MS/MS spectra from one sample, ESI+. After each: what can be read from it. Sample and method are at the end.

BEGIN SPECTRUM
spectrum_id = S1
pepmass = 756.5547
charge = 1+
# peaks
184.072 [100] (C5H15NO4P+)
185.074 [4]
756.552 [20] (C42H79NO8P+ (precursor))
END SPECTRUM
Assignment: Ion C42H79NO8P+, likely [M+H]+ of C42H78NO8P; structure open. Estimated probability 0.98. RT = 12.9 min

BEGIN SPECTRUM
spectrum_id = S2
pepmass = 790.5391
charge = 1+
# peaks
131.084 [8] (C10H11+)
184.071 [100] (C5H15NO4P+)
185.074 [7]
308.294 [6] (C20H38NO+)
354.282 [6]
649.519 [99] (C43H69O4+)
650.523 [57] (C39H73NO4P+)
651.504 [10]
651.535 [8] (C43H71O4+)
786.602 [14]
787.601 [22]
788.564 [9]
788.608 [7]
790.536 [72] (C45H77NO8P+ (precursor))
END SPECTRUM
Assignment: Composition C45H77NO8P+; not identified further. Estimated probability 1.00. RT = 12.9 min

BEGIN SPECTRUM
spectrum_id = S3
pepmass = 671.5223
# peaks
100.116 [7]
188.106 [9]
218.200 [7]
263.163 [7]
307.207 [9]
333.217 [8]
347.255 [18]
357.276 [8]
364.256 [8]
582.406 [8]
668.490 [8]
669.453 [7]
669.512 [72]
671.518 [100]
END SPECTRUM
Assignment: Unassigned. RT = 12.9 min

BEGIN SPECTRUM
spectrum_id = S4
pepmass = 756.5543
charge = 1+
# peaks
146.980 [4]
184.072 [100] (C5H15NO4P+)
185.075 [5]
756.553 [36] (C42H79NO8P+ (precursor))
END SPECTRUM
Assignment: Ion C42H79NO8P+, likely [M+H]+ of C42H78NO8P; structure open. Estimated probability 0.97. RT = 12.9 min

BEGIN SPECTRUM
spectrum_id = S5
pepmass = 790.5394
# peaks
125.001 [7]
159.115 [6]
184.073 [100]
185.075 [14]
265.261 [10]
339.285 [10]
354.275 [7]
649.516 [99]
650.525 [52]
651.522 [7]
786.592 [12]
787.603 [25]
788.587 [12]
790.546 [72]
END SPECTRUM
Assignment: Unassigned. RT = 12.9 min

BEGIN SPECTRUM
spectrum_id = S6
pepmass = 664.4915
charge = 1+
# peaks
81.068 [5] (C6H9+)
95.084 [6] (C7H11+)
268.267 [6]
299.241 [5]
299.264 [10]
313.275 [5]
403.254 [4]
421.269 [6] (C21H42O6P+)
523.474 [100] (C33H63O4+)
524.474 [38]
571.514 [5]
576.450 [6]
662.554 [5]
664.493 [83] (C35H71NO8P+ (precursor))
END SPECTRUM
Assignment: Fragments are those of a phosphatidylethanolamine. Mass fits PE 30:0, C35H70NO8P, as [M+H]+. Sum composition; the individual chains are not resolved. RT = 12.9 min

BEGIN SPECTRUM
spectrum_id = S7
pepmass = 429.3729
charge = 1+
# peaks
85.101 [2] (C6H13+)
133.099 [2] (C10H13+)
149.096 [5] (C10H13O+)
163.116 [3]
165.091 [34] (C10H13O2+)
184.072 [2]
191.103 [4]
205.122 [4] (C13H17O2+)
219.136 [4] (C14H19O2+)
233.151 [3] (C15H21O2+)
247.170 [4] (C16H23O2+)
273.220 [2] (C19H29O+)
411.344 [2]
429.372 [100] (C29H49O2+ (precursor))
END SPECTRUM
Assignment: Composition C29H49O2+; not identified further. Estimated probability 0.95. RT = 12.9 min

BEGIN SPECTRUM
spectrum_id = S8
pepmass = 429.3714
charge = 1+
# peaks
115.096 [4]
137.096 [6] (C9H13O+)
149.096 [6] (C10H13O+)
163.109 [14]
165.090 [56] (C10H13O2+)
166.092 [5]
172.090 [3]
177.089 [5] (C11H13O2+)
189.123 [5]
191.105 [10] (C12H15O2+)
203.107 [7] (C13H15O2+)
205.118 [7]
233.150 [7] (C15H21O2+)
429.371 [100] (C29H49O2+ (precursor))
END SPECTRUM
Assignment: Composition C29H49O2+; not identified further. Estimated probability 0.97. RT = 12.9 min

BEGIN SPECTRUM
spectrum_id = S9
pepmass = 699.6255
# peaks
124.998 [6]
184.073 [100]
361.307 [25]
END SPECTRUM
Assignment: No annotation. RT = 13.0 min

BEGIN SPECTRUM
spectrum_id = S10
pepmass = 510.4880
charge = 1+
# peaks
135.122 [6]
236.237 [31] (C16H30N+)
252.264 [8]
252.291 [5]
254.246 [9] (C16H32NO+)
264.268 [100] (C18H34N+)
265.267 [27]
282.278 [9] (C18H36NO+)
283.284 [8]
474.473 [11]
475.472 [6]
492.478 [88] (C32H62NO2+ (H2O lost))
493.483 [24]
494.476 [5]
END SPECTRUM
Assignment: Lipid: Cer 32:1;O2 (C32H63NO3, [M+H]+). RT = 13.0 min

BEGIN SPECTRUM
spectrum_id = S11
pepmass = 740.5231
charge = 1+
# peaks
184.071 [24] (C5H15NO4P+)
203.177 [4] (C15H23+)
313.273 [20] (C19H37O3+)
599.502 [100] (C39H67O4+)
600.510 [32] (C35H71NO4P+)
601.507 [10]
726.577 [4]
736.576 [4]
737.567 [4]
740.523 [70] (C41H75NO8P+ (precursor))
END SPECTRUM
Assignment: Composition C41H75NO8P+; not identified further. Estimated probability 1.00. RT = 13.1 min

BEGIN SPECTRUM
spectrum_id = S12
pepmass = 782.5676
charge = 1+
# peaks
86.097 [4] (C5H12N+)
117.091 [3] (C6H13O2+)
146.981 [27] (C2H5NaO4P+)
184.072 [32]
577.519 [6]
578.521 [5]
599.504 [18]
600.508 [6]
723.497 [19] (C39H73NaO8P+ (C3H9N lost))
724.498 [7]
778.522 [3]
779.542 [5]
780.578 [12]
782.565 [100] (C42H82NNaO8P+ (precursor))
END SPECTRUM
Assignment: Composition C42H82NNaO8P+; not identified further. Estimated probability 1.00. RT = 13.1 min

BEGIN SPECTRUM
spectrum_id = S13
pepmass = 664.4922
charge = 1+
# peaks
85.103 [7]
95.084 [8] (C7H11+)
161.133 [7] (C12H17+)
223.121 [8]
282.284 [10]
307.256 [7]
523.474 [100] (C33H63O4+)
524.479 [20]
547.537 [7]
631.534 [10]
661.524 [13]
662.412 [7]
662.519 [10]
664.487 [38] (C35H71NO8P+ (precursor))
END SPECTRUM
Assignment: phosphatidylethanolamine; PE 30:0; C35H70NO8P; [M+H]+. RT = 13.1 min

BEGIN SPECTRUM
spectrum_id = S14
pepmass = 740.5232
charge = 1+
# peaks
184.073 [17] (C5H15NO4P+)
264.269 [5] (C18H34N+)
313.272 [15] (C19H37O3+)
330.277 [4] (C22H36NO+)
599.503 [100] (C39H67O4+)
600.504 [39]
601.507 [7]
726.586 [5]
736.573 [5]
737.571 [6]
740.521 [71] (C41H75NO8P+ (precursor))
END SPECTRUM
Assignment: Composition C41H75NO8P+; not identified further. Estimated probability 1.00. RT = 13.1 min

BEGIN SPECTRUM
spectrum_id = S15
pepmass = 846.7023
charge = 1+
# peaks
184.074 [9] (C12H10NO+)
282.276 [31] (C18H36NO+)
310.312 [10] (C20H40NO+)
649.638 [10]
666.635 [46] (C42H84NO4+)
667.636 [31] (C46H83O2+)
668.635 [10] (C45H82NO2+)
684.652 [100] (C42H86NO5+)
685.654 [58]
686.657 [13]
808.002 [11]
843.566 [16]
844.060 [10]
846.697 [15] (C48H96NO10+ (precursor))
END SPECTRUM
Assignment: Ion C48H96NO10+, likely [M+H]+ of C48H95NO10; structure open. Estimated probability 0.92. RT = 13.1 min

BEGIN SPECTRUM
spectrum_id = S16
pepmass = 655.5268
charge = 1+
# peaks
106.050 [23] (C3H8NO3+)
145.060 [25] (C5H9N2O3+)
251.236 [16] (C17H31O+)
280.261 [14] (C18H34NO+)
308.257 [86] (C19H34NO2+)
309.262 [18]
330.266 [11]
413.299 [22] (C22H41N2O5+)
550.476 [15] (C34H64NO4+)
637.512 [36] (C37H69N2O6+ (H2O lost))
638.515 [12]
652.499 [17]
653.511 [45]
655.525 [100] (C37H71N2O7+ (precursor))
END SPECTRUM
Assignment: Ion C37H71N2O7+, likely [M+H]+ of C37H70N2O7; structure open. Estimated probability 0.96. RT = 13.1 min.
Possible structures for C37H70N2O7 [M+H]+ (probability): 49% CC(C)CCCCCCCCCCCC(=O)OC(CCCCCCCCCCCC(C)C)CC(=O)NCC(=O)NC(CO)C(=O)O; 8% NAGlySer 15:0/17:0, CCCCCCCCCCCCCCC(=O)OC(CCCCCCCC)CCCCCCCC(=O)NCC(=O)NC(CO)C(=O)O; 3% CCCC(C)CCCCCCCCCC(CC(=O)NCC(=O)NC(CO)C(=O)O)OC(=O)CCCCCCCCCCCC(C)C; 40% other

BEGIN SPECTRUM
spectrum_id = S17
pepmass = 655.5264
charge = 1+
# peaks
106.049 [31] (C3H8NO3+)
145.061 [39] (C5H9N2O3+)
251.235 [29] (C17H31O+)
280.263 [26] (C18H34NO+)
298.271 [15] (C18H36NO2+)
308.255 [84] (C19H34NO2+)
309.261 [20]
326.265 [13] (C19H36NO3+)
346.250 [13] (C25H32N+)
413.298 [32] (C22H41N2O5+)
550.489 [18]
637.515 [27] (C37H69N2O6+ (H2O lost))
653.514 [37]
655.529 [100] (C37H71N2O7+ (precursor))
END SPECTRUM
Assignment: Ion C37H71N2O7+, likely [M+H]+ of C37H70N2O7; structure open. Estimated probability 0.96. RT = 13.1 min.
Possible structures for C37H70N2O7 [M+H]+ (probability): 49% CC(C)CCCCCCCCCCCC(=O)OC(CCCCCCCCCCCC(C)C)CC(=O)NCC(=O)NC(CO)C(=O)O; 8% NAGlySer 15:0/17:0, CCCCCCCCCCCCCCC(=O)OC(CCCCCCCC)CCCCCCCC(=O)NCC(=O)NC(CO)C(=O)O; 3% CCCC(C)CCCCCCCCCC(CC(=O)NCC(=O)NC(CO)C(=O)O)OC(=O)CCCCCCCCCCCC(C)C; 40% other

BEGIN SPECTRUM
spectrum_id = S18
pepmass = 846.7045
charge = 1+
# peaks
264.268 [11] (C18H34N+)
265.252 [6] (C18H33O+)
282.277 [31] (C18H36NO+)
283.284 [5]
292.297 [7] (C20H38N+)
300.288 [12] (C18H38NO2+)
310.306 [13] (C20H40NO+)
648.633 [13]
666.644 [65]
667.643 [20]
684.650 [100] (C42H86NO5+)
685.660 [51]
686.663 [10]
846.710 [17]
END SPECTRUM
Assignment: Ion C48H96NO10+, likely [M+H]+ of C48H95NO10; structure open. Estimated probability 0.96. RT = 13.2 min

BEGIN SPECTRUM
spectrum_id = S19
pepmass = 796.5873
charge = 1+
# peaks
124.998 [6] (C2H6O4P+)
135.117 [5] (C10H15+)
184.073 [100] (C5H15NO4P+)
185.080 [8] (C9H13O4+)
652.536 [10] (C39H75NO4P+)
655.509 [7]
655.565 [75] (C43H75O4+)
656.569 [55] (C39H79NO4P+)
657.579 [9] (C43H77O4+)
666.474 [6]
793.490 [13]
793.553 [11]
794.606 [17]
796.589 [49] (C45H83NO8P+ (precursor))
END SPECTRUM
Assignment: Composition C45H83NO8P+; not identified further. Class: Glycerophospholipids. Estimated probability 0.98. RT = 13.2 min

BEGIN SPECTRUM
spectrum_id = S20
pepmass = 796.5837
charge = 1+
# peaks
167.979 [10]
184.071 [88] (C5H15NO4P+)
267.271 [7]
651.537 [10] (C43H71O4+)
652.524 [7]
653.537 [8]
655.563 [100] (C43H75O4+)
656.568 [77] (C39H79NO4P+)
657.562 [8]
792.502 [8]
793.488 [12]
793.523 [10]
794.605 [22]
796.587 [61] (C45H83NO8P+ (precursor))
END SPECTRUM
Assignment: Composition C45H83NO8P+; not identified further. Estimated probability 0.99. RT = 13.2 min

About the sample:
Source: Mus musculus
Acquired on: maXis
Study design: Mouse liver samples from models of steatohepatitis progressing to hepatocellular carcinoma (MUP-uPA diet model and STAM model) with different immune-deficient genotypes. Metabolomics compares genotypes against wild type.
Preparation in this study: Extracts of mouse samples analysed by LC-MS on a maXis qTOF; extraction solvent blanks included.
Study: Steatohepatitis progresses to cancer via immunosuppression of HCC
Keywords: HCC, NAFLD, NASH
